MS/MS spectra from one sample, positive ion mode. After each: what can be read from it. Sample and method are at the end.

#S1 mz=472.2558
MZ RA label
86.0965 39 C5H12N+
125.0709 40 C6H9N2O+
159.0919 61 C10H11N2+
183.1491 63 C10H19N2O+
245.0920 95 C13H13N2O3+
256.1446 39 C15H18N3O+
262.1187 52 C13H16N3O3+
284.1393 61 C16H18N3O2+
359.1718 100 C18H23N4O4+
472.2555 62 C24H34N5O5+ precursor
Interpretation: Ion C24H34N5O5+, likely [M+H]+ of C24H33N5O5; structure open. tR 2.6 min.
Structure candidates for C24H33N5O5 [M+H]+, most likely first: CC(C)CC(N)C(=O)N1CCCC1C(=O)NC(Cc1c[nH]c2ccccc12)C(=O)NCC(=O)O (in silico) (0.05); CCC(C)C(N)C(=O)N1CCCC1C(=O)NC(Cc1c[nH]c2ccccc12)C(=O)NCC(=O)O (in silico) (0.05); none of these (0.90)

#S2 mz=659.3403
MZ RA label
120.0808 41 C8H10N+
141.1022 47 C7H13N2O+
169.0972 47 C8H13N2O2+
199.1077 48 C9H15N2O3+
217.1339 17 C13H17N2O+
227.1027 66 C10H15N2O4+
229.1185 26 C10H17N2O4+
344.1819 100 C15H26N3O6+
491.2501 16 C24H35N4O7+
659.3400 30 C32H47N6O9+ precursor
Interpretation: Ion C32H47N6O9+, likely [M+H]+ of C32H46N6O9; structure open. tR 2.6 min.
Structure candidates for C32H46N6O9 [M+H]+, most likely first: CC(N)C(=O)N1CCCC1C(=O)NC(Cc1ccccc1)C(=O)N1CCCC1C(=O)NC(CCC(=O)O)C(=O)NC(C(=O)O)C(C)C (in silico) (0.23); none of these (0.77)

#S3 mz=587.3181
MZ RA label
86.0965 13 C5H12N+
120.0807 15 C8H10N+
127.0865 37 C6H11N2O+
155.0814 38 C7H11N2O2+
183.1492 64 C10H19N2O+
189.1233 10 C8H17N2O3+
211.1441 39 C11H19N2O2+
284.1386 10 C16H18N3O2+
286.1757 100 C13H24N3O4+
587.3148 9 C29H43N6O7+ precursor
Interpretation: Ion C29H43N6O7+, likely [M+H]+ of C29H42N6O7; structure open. Class: Polypeptides. tR 2.7 min.
Structure candidates for C29H42N6O7 [M+H]+, most likely first: CC(C)CC(NC(=O)C1CCCN1C(=O)C(Cc1ccccc1)NC(=O)C1CCCN1C(=O)CN)C(=O)NCC(=O)O (in silico) (0.13); CCC(C)C(NC(=O)C1CCCN1C(=O)C(Cc1ccccc1)NC(=O)C1CCCN1C(=O)CN)C(=O)NCC(=O)O (in silico) (0.06); none of these (0.81)

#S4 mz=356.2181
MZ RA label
84.0445 11 C4H6NO+
86.0965 100 C5H12N+
129.0658 17 C5H9N2O2+
132.1019 75 C6H14NO2+
169.1334 2
197.1284 53 C10H17N2O2+
211.1824 2
225.1237 5 C11H17N2O3+
Interpretation: Ion formula C17H30N3O5+; adduct and structure open. tR 2.7 min.

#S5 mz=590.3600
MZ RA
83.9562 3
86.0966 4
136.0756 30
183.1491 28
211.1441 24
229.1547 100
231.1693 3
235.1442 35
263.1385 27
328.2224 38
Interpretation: No confident match or formula. tR 2.7 min.

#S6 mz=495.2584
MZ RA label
138.0524 7 C5H9NNaO2+
188.0680 6 C9H11NNaO2+
198.0528 6 C10H9NNaO2+
251.1368 2
267.1099 2
269.0922 1
285.1206 29 C14H18N2NaO3+
382.1739 56 C19H25N3NaO4+
398.2052 1
495.2578 100 C25H36N4NaO5+ precursor
Interpretation: Ion C25H36N4NaO5+, likely [M+Na]+ of C25H36N4O5; structure open. Class: Polypeptides. tR 2.8 min.
Structure candidates for C25H36N4O5 [M+Na]+, most likely first: CCC(C)C(NC(=O)C1CCCN1C(=O)C(Cc1ccccc1)NC(=O)C1CCCN1)C(=O)O (in silico) (0.17); CC(C)CC(NC(=O)C1CCCN1C(=O)C(Cc1ccccc1)NC(=O)C1CCCN1)C(=O)O (in silico) (0.05); none of these (0.78)

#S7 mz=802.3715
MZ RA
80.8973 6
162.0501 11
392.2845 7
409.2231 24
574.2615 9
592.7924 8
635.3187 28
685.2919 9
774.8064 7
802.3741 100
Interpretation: No confident match or formula. tR 2.8 min.

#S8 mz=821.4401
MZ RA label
127.0865 16 C6H11N2O+
155.0814 17 C7H11N2O2+
169.1335 100 C9H17N2O+
197.1284 16 C10H17N2O2+
215.1392 82 C10H19N2O3+
272.1601 19 C12H22N3O4+
338.1343 29 C15H20N3O6+
385.2445 15
409.2081 24
437.2029 46
Interpretation: Ion C38H61N8O12+, likely [M+H]+ of C38H60N8O12; structure open. tR 2.8 min.
Structure candidates for C38H60N8O12 [M+H]+, most likely first: CC(C)CC(NC(=O)C(NC(=O)C1CCCN1C(=O)C(CCC(=O)O)NC(=O)C1CCC(=O)N1)C(C)C)C(=O)NCC(=O)N1CCCC1C(=O)NC(C(=O)O)C(C)C (in silico) (0.20); none of these (0.80)

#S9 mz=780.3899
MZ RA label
382.1741 1
409.2208 16
437.2162 1
455.2256 6
511.2170 2
552.2790 16
635.3159 6 C31H44N6NaO7+
663.3118 3
681.3216 39 C32H46N6NaO9+
780.3904 100 C37H55N7NaO10+ precursor
Interpretation: Ion C37H55N7NaO10+, likely [M+Na]+ of C37H55N7O10; structure open. Class: Carboxylic acids and derivatives. tR 2.8 min.
Structure candidates for C37H55N7O10 [M+Na]+, most likely first: CC(NC(=O)C(N)C(C)C)C(=O)N1CCCC1C(=O)NC(Cc1ccccc1)C(=O)N1CCCC1C(=O)NC(CCC(=O)O)C(=O)NC(C(=O)O)C(C)C (in silico) (0.21); none of these (0.79)

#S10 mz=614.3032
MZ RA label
84.0445 64 C4H6NO+
86.0965 46 C5H12N+
102.0549 100 C4H8NO2+
132.1018 39 C6H14NO2+
197.1283 100 C10H17N2O2+
225.1234 40 C11H17N2O3+
241.0818 65 C10H13N2O5+
243.1338 68 C11H19N2O4+
259.0922 57 C10H15N2O6+
354.1658 42 C16H24N3O6+
Interpretation: Ion C27H44N5O11+, likely [M+H]+ of C27H43N5O11; structure open. Class: Polypeptides. tR 2.8 min.
Structure candidates for C27H43N5O11 [M+H]+, most likely first: CC(C)CC(NC(=O)C(CCC(=O)O)NC(=O)C(CCC(=O)O)NC(=O)C(CC(C)C)NC(=O)C1CCC(=O)N1)C(=O)O (in silico) (0.11); CCC(C)C(NC(=O)C(CCC(=O)O)NC(=O)C(CCC(=O)O)NC(=O)C(NC(=O)C1CCC(=O)N1)C(C)CC)C(=O)O (in silico) (0.05); none of these (0.84)

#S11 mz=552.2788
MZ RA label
177.0632 1
188.0681 2
195.0740 5 C7H12N2NaO3+
296.1364 11
306.1183 1
324.1317 4
342.1425 26 C16H21N3NaO4+
438.2108 3 C21H29N5NaO4+
439.1950 63 C21H28N4NaO5+
552.2789 100 C27H39N5NaO6+ precursor
Interpretation: Ion C27H39N5NaO6+, likely [M+Na]+ of C27H39N5O6; structure open. Class: Polypeptides. tR 2.8 min.
Structure candidates for C27H39N5O6 [M+Na]+, most likely first: CCC(C)C(NC(=O)C1CCCN1C(=O)C(Cc1ccccc1)NC(=O)C1CCCN1C(=O)CN)C(=O)O (0.48); CC(C)CC(NC(=O)C1CCCN1C(=O)C(Cc1ccccc1)NC(=O)C1CCCN1C(=O)CN)C(=O)O (0.11); none of these (0.41)

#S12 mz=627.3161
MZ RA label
86.0965 100 C5H12N+
104.0528 63 C4H10NS+
155.0813 31 C7H11N2O2+
209.0920 24 C10H13N2O3+
217.1368 86 C10H21N2OS+
229.1548 24 C11H21N2O3+
245.1310 21 C11H21N2O2S+
340.1325 93
383.2296 27 C18H31N4O5+
425.2215 47
Interpretation: Ion C28H47N6O8S+, likely [M+H]+ of C28H46N6O8S; structure open. Class: Polypeptides. tR 2.8 min.
Structure candidates for C28H46N6O8S [M+H]+, most likely first: CCC(C)C(NC(=O)C(CCSC)NC(=O)C1CCCN1C(=O)C1CCC(=O)N1)C(=O)NCC(=O)NC(C(=O)O)C(C)C (in silico) (0.18); none of these (0.82)

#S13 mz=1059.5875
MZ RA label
120.0806 6 C8H10N+
127.0866 13 C6H11N2O+
155.0815 19 C7H11N2O2+
183.1492 3
217.1339 3
229.1547 100 C11H21N2O3+
284.1397 3
302.1494 6 C16H20N3O3+
376.2231 7
530.2966 25
Interpretation: Ion formula C54H79N10O12+; adduct and structure open. Class: Polypeptides. tR 2.9 min.
Structure candidates for C27H39N5O6 [2M+H]+, most likely first: CCC(C)C(NC(=O)C1CCCN1C(=O)C(Cc1ccccc1)NC(=O)C1CCCN1C(=O)CN)C(=O)O (0.30); CC(C)CC(NC(=O)C1CCCN1C(=O)C(Cc1ccccc1)NC(=O)C1CCCN1C(=O)CN)C(=O)O (0.21); none of these (0.49)

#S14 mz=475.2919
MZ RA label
86.0964 56 C5H12N+
116.0704 30 C5H10NO2+
120.0809 60 C8H10N+
183.1493 56 C10H19N2O+
197.1288 28 C10H17N2O2+
211.1445 27 C11H19N2O2+
219.1493 54 C13H19N2O+
229.1547 100 C11H21N2O3+
247.1440 41 C14H19N2O2+
475.2901 21 C25H39N4O5+ precursor
Interpretation: Ion C25H39N4O5+, likely [M+H]+ of C25H38N4O5; structure open. Class: Polypeptides. tR 2.9 min.

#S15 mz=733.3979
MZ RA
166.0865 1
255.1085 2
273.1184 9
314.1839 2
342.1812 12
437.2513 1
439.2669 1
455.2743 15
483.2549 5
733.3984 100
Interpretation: No annotation. tR 2.9 min.

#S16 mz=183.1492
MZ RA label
83.0493 4 C5H7O+
85.0649 8 C5H9O+
90.9477 7
100.0757 39 C5H10NO+
113.9637 32
131.9742 11
141.9587 11
156.1384 100 C9H18NO+
159.9691 10
183.1492 16 C10H19N2O+ precursor
Interpretation: Ion C10H19N2O+, likely [M+H]+ of C10H18N2O; structure open. tR 2.9 min.

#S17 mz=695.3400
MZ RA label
120.0808 66 C8H10N+
199.1079 32 C9H15N2O3+
217.1338 51 C13H17N2O+
227.1026 100 C10H15N2O4+
245.1285 53 C14H17N2O2+
326.1710 46 C15H24N3O5+
374.1711 56 C19H24N3O5+
445.2445 32
473.2391 35 C24H33N4O6+
695.3403 51 C35H47N6O9+ precursor
Interpretation: Ion C35H47N6O9+, likely [M+H]+ of C35H46N6O9; structure open. Class: Polypeptides. tR 2.9 min.
Structure candidates for C35H46N6O9 [M+H]+, most likely first: CC(C)C(NC(=O)C(CCC(=O)O)NC(=O)C1CCCN1C(=O)C(N)Cc1ccccc1)C(=O)NC(Cc1ccccc1)C(=O)NCC(=O)O (in silico) (0.21); none of these (0.79)

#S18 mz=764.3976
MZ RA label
86.0965 27 C5H12N+
136.0759 19 C8H10NO+
230.1291 20 C13H16N3O+
231.1129 31 C13H15N2O2+
233.1284 100 C13H17N2O2+
248.1395 24 C13H18N3O2+
261.1231 70 C14H17N2O3+
276.1346 23 C14H18N3O3+
376.1866 44
389.2194 32 C20H29N4O4+
Interpretation: Ion C39H54N7O9+, likely [M+H]+ of C39H53N7O9; structure open. Class: Polypeptides. tR 2.9 min.

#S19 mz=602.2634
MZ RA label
116.0706 39 C5H10NO2+
120.0814 6 C8H10N+
167.0818 15 C8H11N2O2+
217.1339 100 C13H17N2O+
245.1286 40 C14H17N2O2+
257.0952 9
263.1399 7 C14H19N2O3+
340.1333 32 C15H22N3O4S+
360.1917 18
459.2069 12 C23H31N4O4S+
Interpretation: Ion C29H40N5O7S+, likely [M+H]+ of C29H39N5O7S; structure open. tR 3.0 min.
Structure candidates for C29H39N5O7S [M+H]+, most likely first: CSCCC(NC(=O)C1CCC(=O)N1)C(=O)N1CCCC1C(=O)NC(Cc1ccccc1)C(=O)N1CCCC1C(=O)O (in silico) (0.22); none of these (0.78)

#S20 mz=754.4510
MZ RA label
126.0550 5 C6H8NO2+
169.1336 35 C9H17N2O+
197.1285 51 C10H17N2O2+
263.1390 60 C14H19N2O3+
296.1967 34 C15H26N3O3+
360.1921 100
367.2707 6 C19H35N4O3+
393.2490 5
395.2656 10
754.4490 5 C39H60N7O8+ precursor
Interpretation: Ion formula C39H60N7O8+; adduct and structure open. Class: Polypeptides. tR 3.1 min.

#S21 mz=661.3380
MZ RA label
86.0965 13 C5H12N+
120.0805 15 C8H10N+
127.0866 31 C6H11N2O+
155.0818 38 C7H11N2O2+
183.1500 100 C10H19N2O+
211.1446 53 C11H19N2O2+
217.1319 9
263.1413 9
360.1953 66
601.6733 8
Interpretation: Ion C32H49N6O7S+, likely [M+H]+ of C32H48N6O7S; structure open. Class: Polypeptides. tR 3.1 min.
Structure candidates for C32H48N6O7S [M+H]+, most likely first: CSCCC(NC(=O)C(CC(C)C)NC(=O)C1CCCN1C(=O)C(Cc1ccccc1)NC(=O)C1CCCN1C(=O)CN)C(=O)O (in silico) (0.16); CCC(C)C(NC(=O)C1CCCN1C(=O)C(Cc1ccccc1)NC(=O)C1CCCN1C(=O)CN)C(=O)NC(CCSC)C(=O)O (in silico) (0.05); none of these (0.79)

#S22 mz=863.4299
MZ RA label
120.0809 40 C8H10N+
141.1023 32 C7H13N2O+
169.0973 26 C8H13N2O2+
199.1077 39 C9H15N2O3+
217.1340 19 C13H17N2O+
227.1029 100 C10H15N2O4+
245.1294 14 C14H17N2O2+
326.1708 31 C15H24N3O5+
548.2694 18
863.4316 20 C43H59N8O11+ precursor
Interpretation: Ion C43H59N8O11+, likely [M+H]+ of C43H58N8O11; structure open. tR 3.1 min.

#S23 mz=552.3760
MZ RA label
86.0965 29 C5H12N+
98.0601 3
126.0550 3
183.1492 37 C10H19N2O+
211.1442 43 C11H19N2O2+
229.1548 100 C11H21N2O3+
306.2171 3
324.2280 14 C17H30N3O3+
342.2390 7 C17H32N3O4+
552.3755 19 C28H50N5O6+ precursor
Interpretation: Ion C28H50N5O6+, likely [M+H]+ of C28H49N5O6; structure open. tR 3.1 min.
Structure candidates for C28H49N5O6 [M+H]+, most likely first: CC(C)CC(N)C(=O)N1CCCC1C(=O)NC(CC(C)C)C(=O)N1CCCC1C(=O)NC(CC(C)C)C(=O)O (0.33); CCC(C)C(N)C(=O)N1CCCC1C(=O)NC(C(=O)N1CCCC1C(=O)NC(C(=O)O)C(C)CC)C(C)CC (in silico) (0.10); none of these (0.57)

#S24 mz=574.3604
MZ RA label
154.0840 2
229.1543 2 C11H21N2O3+
233.1271 2
251.1365 6 C11H20N2NaO3+
318.2153 6 C16H29N3NaO2+
346.2107 2
364.2208 16 C17H31N3NaO4+
460.2900 2 C22H39N5NaO4+
461.2735 44 C22H38N4NaO5+
574.3578 100 C28H49N5NaO6+ precursor
Interpretation: Ion C28H49N5NaO6+, likely [M+Na]+ of C28H49N5O6; structure open. tR 3.1 min.
Structure candidates for C28H49N5O6 [M+Na]+, most likely first: CCC(C)C(N)C(=O)N1CCCC1C(=O)NC(C(=O)N1CCCC1C(=O)NC(C(=O)O)C(C)CC)C(C)CC (in silico) (0.14); CC(C)CC(N)C(=O)N1CCCC1C(=O)NC(CC(C)C)C(=O)N1CCCC1C(=O)NC(CC(C)C)C(=O)O (0.07); none of these (0.79)

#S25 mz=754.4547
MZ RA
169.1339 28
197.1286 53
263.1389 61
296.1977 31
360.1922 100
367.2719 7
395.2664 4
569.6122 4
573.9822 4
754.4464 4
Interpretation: Unassigned. tR 3.1 min.

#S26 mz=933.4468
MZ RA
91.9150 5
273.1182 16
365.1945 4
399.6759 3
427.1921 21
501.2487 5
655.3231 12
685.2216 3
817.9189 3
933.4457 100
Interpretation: Not annotated. tR 3.1 min.

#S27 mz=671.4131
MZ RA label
98.0601 8 C5H8NO+
120.0808 21 C8H10N+
126.0550 9 C6H8NO2+
195.1130 5 C10H15N2O2+
217.1338 23 C13H17N2O+
245.1284 17 C14H17N2O2+
279.1702 11 C15H23N2O3+
360.1917 7 C19H26N3O4+
376.2232 14 C20H30N3O4+
473.2759 100 C25H37N4O5+
Interpretation: Ion C35H55N6O7+, likely [M+H]+ of C35H54N6O7; structure open. Class: Polypeptides. tR 3.2 min.
Structure candidates for C35H54N6O7 [M+H]+, most likely first: CC(C)CC(NC(=O)C(Cc1ccccc1)NC(=O)C1CCCN1C(=O)C1CCCN1C(=O)C(NC(=O)C(N)C(C)C)C(C)C)C(=O)O (0.47); CCC(C)C(NC(=O)C(Cc1ccccc1)NC(=O)C1CCCN1C(=O)C1CCCN1C(=O)C(NC(=O)C(N)C(C)C)C(C)C)C(=O)O (in silico) (0.03); none of these (0.50)

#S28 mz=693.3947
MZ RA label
85.0533 1
138.0524 1
194.9341 1
235.1063 1
336.1905 9
382.1731 1
433.2430 29
534.3054 5 C28H41N5NaO4+
580.3107 42 C29H43N5NaO6+
693.3958 100 C35H54N6NaO7+ precursor
Interpretation: Ion C35H54N6NaO7+, likely [M+Na]+ of C35H54N6O7; structure open. Class: Polypeptides. tR 3.2 min.
Structure candidates for C35H54N6O7 [M+Na]+, most likely first: CC(C)CC(NC(=O)C(Cc1ccccc1)NC(=O)C1CCCN1C(=O)C1CCCN1C(=O)C(NC(=O)C(N)C(C)C)C(C)C)C(=O)O (0.45); CCC(C)C(NC(=O)C(Cc1ccccc1)NC(=O)C1CCCN1C(=O)C1CCCN1C(=O)C(NC(=O)C(N)C(C)C)C(C)C)C(=O)O (in silico) (0.05); none of these (0.50)

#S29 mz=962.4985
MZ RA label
120.0808 19 C8H10N+
199.1077 39 C9H15N2O3+
217.1338 43 C13H17N2O+
219.1490 8 C13H19N2O+
223.1079 9 C11H15N2O3+
227.1028 100 C10H15N2O4+
245.1285 22 C14H17N2O2+
326.1709 45 C15H24N3O5+
548.2720 23
792.3930 14
Interpretation: Ion C48H68N9O12+, likely [M+H]+ of C48H67N9O12; structure open. tR 3.2 min.
Structure candidates for C48H67N9O12 [M+H]+, most likely first: CC(NC(=O)C(N)C(C)C)C(=O)N1CCCC1C(=O)NC(Cc1ccccc1)C(=O)N1CCCC1C(=O)NC(CCC(=O)O)C(=O)NC(C(=O)NC(Cc1ccccc1)C(=O)NCC(=O)O)C(C)C (in silico) (0.11); none of these (0.89)

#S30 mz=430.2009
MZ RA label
126.0547 1
174.0585 52 C7H12NO2S+
183.1488 9 C10H19N2O+
202.0534 7 C8H12NO3S+
229.1548 100 C11H21N2O3+
271.1106 5 C12H19N2O3S+
299.1057 14 C13H19N2O4S+
382.1993 5
383.2428 1
384.2019 1
Interpretation: Ion C19H32N3O6S+, likely [M+H]+ of C19H31N3O6S; structure open. Class: Carboxylic acids and derivatives. tR 3.2 min.

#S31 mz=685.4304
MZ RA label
86.0965 38 C5H12N+
183.1493 100 C10H19N2O+
211.1443 81 C11H19N2O2+
217.1336 37 C13H17N2O+
231.1707 19 C11H23N2O3+
245.1283 49 C14H17N2O2+
324.2282 16 C17H30N3O3+
342.1803 14 C19H24N3O3+
441.3061 29 C22H41N4O5+
685.4297 13 C36H57N6O7+ precursor
Interpretation: Ion C36H57N6O7+, likely [M+H]+ of C36H56N6O7; structure open. Class: Polypeptides. tR 3.3 min.
Structure candidates for C36H56N6O7 [M+H]+, most likely first: CCC(C)C(NC(=O)C(NC(=O)C1CCCN1C(=O)C(Cc1ccccc1)NC(=O)C1CCCN1)C(C)CC)C(=O)NC(C(=O)O)C(C)C (0.30); none of these (0.70)

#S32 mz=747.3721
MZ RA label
86.0965 25 C5H12N+
116.0706 11 C5H10NO2+
136.0758 10 C8H10NO+
233.1286 100 C13H17N2O2+
261.1234 37 C14H17N2O3+
279.1332 4
372.1923 4 C20H26N3O4+
376.1865 18 C19H26N3O5+
441.2522 3
469.2448 9
Interpretation: Ion C39H51N6O9+, likely [M+H]+ of C39H50N6O9; structure open. tR 3.3 min.
Structure candidates for C39H50N6O9 [M+H]+, most likely first: CC(C)CC(NC(=O)C(Cc1ccccc1)NC(=O)C1CCC(=O)N1)C(=O)N1CCCC1C(=O)NC(Cc1ccc(O)cc1)C(=O)N1CCCC1C(=O)O (in silico) (0.18); none of these (0.82)

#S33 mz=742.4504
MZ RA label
86.0965 31 C5H12N+
127.0866 36 C6H11N2O+
155.0815 47 C7H11N2O2+
183.1493 100 C10H19N2O+
211.1442 73 C11H19N2O2+
231.1705 21 C11H23N2O3+
284.1391 21 C16H18N3O2+
324.2283 20 C17H30N3O3+
441.3072 44 C22H41N4O5+
625.3697 18 C33H49N6O6+
Interpretation: Ion C38H60N7O8+, likely [M+H]+ of C38H59N7O8; structure open. Class: Polypeptides. tR 3.3 min.
Structure candidates for C38H59N7O8 [M+H]+, most likely first: CCC(C)C(NC(=O)C(NC(=O)C1CCCN1C(=O)C(Cc1ccccc1)NC(=O)C1CCCN1C(=O)CN)C(C)CC)C(=O)NC(C(=O)O)C(C)C (0.48); CCC(C)C(NC(=O)C1CCCN1C(=O)C(Cc1ccccc1)NC(=O)C1CCCN1C(=O)CN)C(=O)NC(CC(C)C)C(=O)NC(C(=O)O)C(C)C (0.12); none of these (0.40)

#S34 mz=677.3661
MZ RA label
86.0966 16 C5H12N+
120.0810 16 C8H10N+
127.0867 34 C6H11N2O+
155.0817 33 C7H11N2O2+
183.1493 100 C10H19N2O+
211.1443 54 C11H19N2O2+
217.1341 13 C13H17N2O+
284.1392 13 C16H18N3O2+
302.1500 7 C16H20N3O3+
376.2234 54 C20H30N3O4+
Interpretation: Ion C36H49N6O7+, likely [M+H]+ of C36H48N6O7; structure open. Class: Polypeptides. tR 3.3 min.

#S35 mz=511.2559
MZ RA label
130.0651 12 C9H8N+
158.0602 1
227.1181 71 C14H15N2O+
229.1547 11 C11H21N2O3+
255.1129 100 C15H15N2O2+
283.1076 36 C16H15N2O3+
380.1601 5 C21H22N3O4+
Interpretation: Ion C27H35N4O6+, likely [M+H]+ of C27H34N4O6; structure open. tR 3.5 min.

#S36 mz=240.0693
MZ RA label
103.0213 9 C4H7OS+
120.0444 11 C7H6NO+
178.0320 8 C9H8NOS+
190.0322 100 C10H8NOS+
192.0469 2
208.0428 26 C10H10NO2S+
222.0586 18 C11H12NO2S+
231.0596 1
240.0690 18 C11H14NO3S+ precursor
Interpretation: Ion C11H14NO3S+, likely [M+H]+ of C11H13NO3S; structure open. tR 3.5 min.
Structure candidates for C11H13NO3S [M+H]+, most likely first: COC(O)C1CSC(c2ccccc2O)=N1 (in silico) (0.09); COCC1(O)CSC(c2ccccc2O)=N1 (in silico) (0.04); COC1(CO)CSC(c2ccccc2O)=N1 (in silico) (0.03); COC1SC(c2ccccc2O)=NC1CO (in silico) (0.03); none of these (0.81)

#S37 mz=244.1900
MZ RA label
81.0700 7 C6H9+
83.0857 6 C6H11+
95.0855 8 C7H11+
107.0856 7 C8H11+
121.1013 5 C9H13+
163.1482 13 C12H19+
173.1323 6 C13H17+
180.1747 30 C12H22N+
181.1587 6 C12H21O+
226.1803 100 C13H24NO2+
Interpretation: Ion C13H26NO3+, likely [M+H]+ of C13H25NO3; structure open. Class: Fatty Acyls. tR 3.7 min.
Structure candidates for C13H25NO3 [M+H]+, most likely first: 13-amino-13-oxotridecanoic acid, NC(=O)CCCCCCCCCCCC(=O)O (in silico) (0.21); none of these (0.79)

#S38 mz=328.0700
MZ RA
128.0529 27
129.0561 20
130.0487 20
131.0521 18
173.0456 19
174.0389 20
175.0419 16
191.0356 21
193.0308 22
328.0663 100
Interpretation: Not annotated. tR 4.1 min.

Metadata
Listed for the study as a whole: Pseudomonas, Bacillus
Acquired on: Q Exactive
Study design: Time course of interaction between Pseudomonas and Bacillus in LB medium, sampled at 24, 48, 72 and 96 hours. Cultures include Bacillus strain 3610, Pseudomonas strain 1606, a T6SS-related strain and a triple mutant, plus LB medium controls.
Strain: 1606
Time: 24 hours
Medium: LB
Dataset: Pseud Bac timecourse
MassIVE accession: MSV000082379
